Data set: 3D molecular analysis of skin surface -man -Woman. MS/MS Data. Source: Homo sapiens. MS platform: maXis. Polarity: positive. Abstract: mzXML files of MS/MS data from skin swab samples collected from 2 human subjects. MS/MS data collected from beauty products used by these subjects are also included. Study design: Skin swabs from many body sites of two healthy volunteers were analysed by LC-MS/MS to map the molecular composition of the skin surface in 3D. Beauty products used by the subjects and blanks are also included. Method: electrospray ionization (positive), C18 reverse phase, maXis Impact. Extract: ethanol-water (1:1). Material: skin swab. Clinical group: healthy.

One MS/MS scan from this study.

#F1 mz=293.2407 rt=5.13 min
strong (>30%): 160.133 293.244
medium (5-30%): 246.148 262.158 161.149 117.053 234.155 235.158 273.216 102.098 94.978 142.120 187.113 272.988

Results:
F1 (293.2407): Best structure, with high confidence: Edetol, CC(O)CN(CCN(CC(C)O)CC(C)O)CC(C)O (C14H32N2O4, [M+H]+).
Chance of each structure for C14H32N2O4 [M+H]+: Edetol, CC(O)CN(CCN(CC(C)O)CC(C)O)CC(C)O: 0.95; other: 0.05
Annotated peaks: 160.133 C8H18NO2+ (piece *CCN(CC(C)O)CC(C)O); 293.244 C14H33N2O4+ (precursor)
